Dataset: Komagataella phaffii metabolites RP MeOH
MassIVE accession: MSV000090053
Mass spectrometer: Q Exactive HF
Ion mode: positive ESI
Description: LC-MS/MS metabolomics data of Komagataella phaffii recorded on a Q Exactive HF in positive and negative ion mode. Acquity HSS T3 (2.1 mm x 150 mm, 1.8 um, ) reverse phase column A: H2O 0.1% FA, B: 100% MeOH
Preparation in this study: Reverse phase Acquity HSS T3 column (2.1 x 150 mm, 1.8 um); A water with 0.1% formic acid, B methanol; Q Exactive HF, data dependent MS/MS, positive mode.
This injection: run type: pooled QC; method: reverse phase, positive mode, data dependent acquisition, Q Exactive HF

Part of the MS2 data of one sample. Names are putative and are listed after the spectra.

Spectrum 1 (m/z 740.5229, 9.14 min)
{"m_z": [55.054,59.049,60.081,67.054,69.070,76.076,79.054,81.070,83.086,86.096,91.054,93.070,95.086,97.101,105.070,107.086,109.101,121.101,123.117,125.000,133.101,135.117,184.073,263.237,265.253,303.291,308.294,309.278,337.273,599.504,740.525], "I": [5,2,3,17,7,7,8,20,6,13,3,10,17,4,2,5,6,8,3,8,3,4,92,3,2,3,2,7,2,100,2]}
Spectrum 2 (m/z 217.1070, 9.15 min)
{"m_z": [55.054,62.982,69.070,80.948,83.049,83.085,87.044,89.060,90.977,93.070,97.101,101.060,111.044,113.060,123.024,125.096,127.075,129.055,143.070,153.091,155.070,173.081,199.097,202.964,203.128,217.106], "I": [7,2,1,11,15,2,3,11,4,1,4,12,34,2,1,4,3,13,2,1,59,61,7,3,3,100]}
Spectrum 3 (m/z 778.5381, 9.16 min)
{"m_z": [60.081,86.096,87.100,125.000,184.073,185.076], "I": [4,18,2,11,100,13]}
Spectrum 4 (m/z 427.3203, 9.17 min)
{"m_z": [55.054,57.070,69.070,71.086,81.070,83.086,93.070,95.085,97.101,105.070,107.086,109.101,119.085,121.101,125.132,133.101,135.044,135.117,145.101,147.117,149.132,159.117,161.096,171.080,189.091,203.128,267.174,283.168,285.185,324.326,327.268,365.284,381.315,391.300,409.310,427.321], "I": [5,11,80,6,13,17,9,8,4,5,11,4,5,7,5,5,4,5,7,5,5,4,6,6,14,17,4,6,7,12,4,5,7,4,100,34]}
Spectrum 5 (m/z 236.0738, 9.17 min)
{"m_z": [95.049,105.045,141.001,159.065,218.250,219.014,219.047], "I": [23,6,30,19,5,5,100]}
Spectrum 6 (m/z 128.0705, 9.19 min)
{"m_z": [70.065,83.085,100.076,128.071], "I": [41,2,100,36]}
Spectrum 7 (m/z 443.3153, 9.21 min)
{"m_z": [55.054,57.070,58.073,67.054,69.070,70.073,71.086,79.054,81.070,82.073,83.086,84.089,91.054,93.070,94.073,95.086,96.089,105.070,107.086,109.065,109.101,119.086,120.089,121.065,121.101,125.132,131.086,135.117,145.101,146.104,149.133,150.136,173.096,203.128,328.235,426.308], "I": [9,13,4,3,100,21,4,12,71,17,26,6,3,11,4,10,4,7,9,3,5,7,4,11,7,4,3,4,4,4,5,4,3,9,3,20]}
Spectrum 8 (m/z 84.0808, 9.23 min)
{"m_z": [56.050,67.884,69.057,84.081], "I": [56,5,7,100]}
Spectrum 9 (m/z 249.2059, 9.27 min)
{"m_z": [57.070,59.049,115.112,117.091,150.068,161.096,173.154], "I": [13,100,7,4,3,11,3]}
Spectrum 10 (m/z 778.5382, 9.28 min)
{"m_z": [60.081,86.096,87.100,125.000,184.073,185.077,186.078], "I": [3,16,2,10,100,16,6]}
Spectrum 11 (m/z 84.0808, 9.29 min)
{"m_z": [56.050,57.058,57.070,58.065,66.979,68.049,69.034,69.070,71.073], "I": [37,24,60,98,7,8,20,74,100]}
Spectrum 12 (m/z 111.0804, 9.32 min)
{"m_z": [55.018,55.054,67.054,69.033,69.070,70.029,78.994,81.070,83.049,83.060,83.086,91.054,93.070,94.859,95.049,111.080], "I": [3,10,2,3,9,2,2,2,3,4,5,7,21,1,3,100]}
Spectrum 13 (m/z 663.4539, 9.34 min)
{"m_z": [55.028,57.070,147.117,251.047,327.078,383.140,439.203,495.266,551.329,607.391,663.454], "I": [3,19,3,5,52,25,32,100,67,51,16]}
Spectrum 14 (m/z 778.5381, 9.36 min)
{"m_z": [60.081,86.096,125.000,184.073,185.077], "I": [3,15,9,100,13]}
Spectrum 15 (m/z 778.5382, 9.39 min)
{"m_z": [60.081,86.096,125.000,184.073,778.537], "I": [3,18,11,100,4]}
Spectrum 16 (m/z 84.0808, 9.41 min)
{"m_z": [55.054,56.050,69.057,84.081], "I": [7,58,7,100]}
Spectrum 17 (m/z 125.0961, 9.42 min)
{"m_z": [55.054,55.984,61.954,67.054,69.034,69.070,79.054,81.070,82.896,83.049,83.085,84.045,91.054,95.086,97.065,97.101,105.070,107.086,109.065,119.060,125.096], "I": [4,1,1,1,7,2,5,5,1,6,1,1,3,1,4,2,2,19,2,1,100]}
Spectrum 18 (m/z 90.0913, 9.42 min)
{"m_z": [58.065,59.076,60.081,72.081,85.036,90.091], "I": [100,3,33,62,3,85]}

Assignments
1 (740.5229): Ion formula C41H75NO8P+; adduct and structure open. Likely class: Glycerophospholipids. Estimated probability 1.00.
Assigned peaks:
  740.525: C41H75NO8P+ precursor
  599.504: C39H67O4+
  309.278: C20H37O2+
  184.073: C5H15NO4P+
  125.000: C2H6O4P+
  121.101: C9H13+
  109.101: C8H13+
  107.086: C8H11+
  95.086: C7H11+
  93.070: C7H9+
  86.096: C5H12N+
  83.086: C6H11+
  81.070: C6H9+
  79.054: C6H7+
  76.076: C3H10NO+
  69.070: C5H9+
  67.054: C5H7+
  55.054: C4H7+
2 (217.1070): Ion formula C10H17O5+; adduct and structure open.
Assigned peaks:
  217.106: C10H17O5+ precursor
  199.097: C10H15O4+ loss of H2O
  173.081: C8H13O4+ loss of C2H4O
  155.070: C8H11O3+ loss of C2H6O2
  129.055: C6H9O3+ loss of C4H8O2
  127.075: C7H11O2+ loss of C3H6O3
  125.096: C8H13O+ loss of C2H4O4
  111.044: C6H7O2+
  101.060: C5H9O2+
  97.101: C7H13+
  89.060: C4H9O2+
  87.044: C4H7O2+
  83.049: C5H7O+
  55.054: C4H7+
3 (778.5381): [M+H]+ of PC 36:6, C44H76NO8P (rule-based lipid annotation).
Assigned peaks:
  184.073: C5H15NO4P+
  125.000: C2H6O4P+
  86.096: C5H12N+
4 (427.3203): Ion formula C28H43O3+; adduct and structure open.
Assigned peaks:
  427.321: C28H43O3+ precursor
  409.310: C28H41O2+ loss of H2O
  381.315: C27H41O+ loss of CH2O2
  365.284: C26H37O+ loss of C2H6O2
  327.268: C23H35O+
  285.185: C19H25O2+
  283.168: C19H23O2+
  189.091: C12H13O2+
  171.080: C12H11O+
  161.096: C11H13O+
  159.117: C12H15+
  149.132: C11H17+
  147.117: C11H15+
  145.101: C11H13+
  135.117: C10H15+
  133.101: C10H13+
  125.132: C9H17+
  121.101: C9H13+
  119.085: C9H11+
  109.101: C8H13+
  107.086: C8H11+
  105.070: C8H9+
  95.085: C7H11+
  93.070: C7H9+
  83.086: C6H11+
  81.070: C6H9+
  71.086: C5H11+
  69.070: C5H9+
  57.070: C4H9+
  55.054: C4H7+
5 (236.0738): Ion formula C12H14NO2S+; adduct and structure open.
Assigned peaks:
  219.047: C12H11O2S+ loss of NH3
  141.001: C6H5O2S+ loss of C6H9N
  95.049: C6H7O+
6 (128.0705): Ion formula C6H10NO2+; adduct and structure open. Estimated probability 0.99.
Assigned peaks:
  128.071: C6H10NO2+ precursor
  100.076: C5H10NO+ loss of CO
  70.065: C4H8N+ loss of C2H2O2
Structure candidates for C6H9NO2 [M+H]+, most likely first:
  5,6,7,7a-tetrahydro-3H-pyrrolo[1,2-c][1,3]oxazol-1-one, O=C1OCN2CCCC12: 0.21
  something else: 0.79
7 (443.3153): Best ion formula, uncertain: C28H43O4+.
Assigned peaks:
  203.128: C10H19O4+
  149.133: C11H17+
  145.101: C11H13+
  135.117: C10H15+
  125.132: C9H17+
  121.101: C9H13+
  121.065: C8H9O+
  119.086: C9H11+
  109.101: C8H13+
  107.086: C8H11+
  105.070: C8H9+
  95.086: C7H11+
  93.070: C7H9+
  83.086: C6H11+
  81.070: C6H9+
  79.054: C6H7+
  71.086: C5H11+
  69.070: C5H9+
  57.070: C4H9+
  55.054: C4H7+
8 (84.0808): C5H10N+; most likely C5H9N as [M+H]+. No structure assigned. Estimated probability 0.96.
Assigned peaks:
  84.081: C5H10N+ precursor
  56.050: C3H6N+ loss of C2H4
Structure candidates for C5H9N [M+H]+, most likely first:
  Pentanenitrile, CCCCC#N: 0.33
  1-methyl-1-azaspiro[2.2]pentane, CN1CC12CC2: 0.08
  N-ethylcyclopropen-1-amine, CCNC1=CC1: 0.04
  N-ethylprop-2-yn-1-amine, C#CCNCC: 0.04
  something else: 0.51
9 (249.2059): C13H29O4+; most likely C13H28O4 as [M+H]+. No structure assigned. Estimated probability 0.98.
Assigned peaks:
  115.112: C7H15O+
  59.049: C3H7O+
  57.070: C4H9+
Structure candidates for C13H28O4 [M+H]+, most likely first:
  Tri(propylene glycol) butyl ether, CCCCOCC(C)OCC(C)OCC(C)O: 0.11
  2-[2-(2-butoxypropoxy)propoxy]propan-1-ol, CCCCOC(C)COC(C)COC(C)CO: 0.04
  3-[3-(3-butoxypropoxy)propoxy]propan-1-ol, CCCCOCCCOCCCOCCCO: 0.03
  something else: 0.82
10 (778.5382): phosphatidylcholine; PC 36:6; C44H76NO8P; [M+H]+.
Assigned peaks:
  184.073: C5H15NO4P+
  125.000: C2H6O4P+
  86.096: C5H12N+
11 (84.0808): Ion formula C5H10N+; adduct and structure open.
Assigned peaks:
  68.049: C4H6N+ loss of CH4
  58.065: C3H8N+ loss of C2H2
  57.070: C4H9+ loss of HCN
  56.050: C3H6N+ loss of C2H4
12 (111.0804): Ion formula C7H11O+; adduct and structure open. Estimated probability 1.00.
Assigned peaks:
  111.080: C7H11O+ precursor
  95.049: C6H7O+ loss of CH4
  93.070: C7H9+ loss of H2O
  83.086: C6H11+ loss of CO
  83.049: C5H7O+ loss of C2H4
  81.070: C6H9+ loss of CH2O
  69.070: C5H9+ loss of C2H2O
  69.033: C4H5O+ loss of C3H6
  67.054: C5H7+ loss of C2H4O
  55.054: C4H7+ loss of C3H4O
  55.018: C3H3O+ loss of C4H8
13 (663.4539): Tentative: Tris(2,4-di-tert-butylphenyl)phosphate (C42H63O4P, [M+H]+), CC(C)(C)c1ccc(OP(=O)(Oc2ccc(C(C)(C)C)cc2C(C)(C)C)Oc2ccc(C(C)(C)C)cc2C(C)(C)C)c(C(C)(C)C)c1, or a close isomer.
Assigned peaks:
  663.454: C42H64O4P+ precursor
  607.391: C38H56O4P+ loss of C4H8
  551.329: C34H48O4P+
  495.266: C30H40O4P+
  439.203: C26H32O4P+
  383.140: C22H24O4P+
14 (778.5381): Fragments are those of a phosphatidylcholine. Mass fits PC 36:6, C44H76NO8P, as [M+H]+. Only the total of carbons and double bonds is known.
Assigned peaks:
  184.073: C5H15NO4P+
  125.000: C2H6O4P+
  86.096: C5H12N+
15 (778.5382): [M+H]+ of PC 36:6, C44H76NO8P (rule-based lipid annotation).
Assigned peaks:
  778.537: C44H77NO8P+ precursor
  184.073: C5H15NO4P+
  125.000: C2H6O4P+
  86.096: C5H12N+
16 (84.0808): Ion formula C5H10N+; adduct and structure open.
Assigned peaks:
  84.081: C5H10N+ precursor
  56.050: C3H6N+ loss of C2H4
  55.054: C4H7+ loss of CH3N
17 (125.0961): Ion formula C8H13O+; adduct and structure open.
Assigned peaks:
  125.096: C8H13O+ precursor
  109.065: C7H9O+ loss of CH4
  107.086: C8H11+ loss of H2O
  97.101: C7H13+ loss of CO
  97.065: C6H9O+ loss of C2H4
  95.086: C7H11+ loss of CH2O
  91.054: C7H7+ loss of CH6O
  83.085: C6H11+ loss of C2H2O
  83.049: C5H7O+ loss of C3H6
  81.070: C6H9+ loss of C2H4O
  79.054: C6H7+ loss of C2H6O
  69.070: C5H9+ loss of C3H4O
  69.034: C4H5O+ loss of C4H8
  67.054: C5H7+ loss of C3H6O
  55.054: C4H7+ loss of C4H6O
18 (90.0913): C4H12NO+; most likely C4H11NO as [M+H]+. No structure assigned. Estimated probability 0.97.
Assigned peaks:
  90.091: C4H12NO+ precursor
  72.081: C4H10N+ loss of H2O
  60.081: C3H10N+ loss of CH2O
  58.065: C3H8N+ loss of CH4O
Structure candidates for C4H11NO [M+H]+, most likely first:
  Diethylhydroxylamine, CCN(O)CC: 0.23
  something else: 0.77
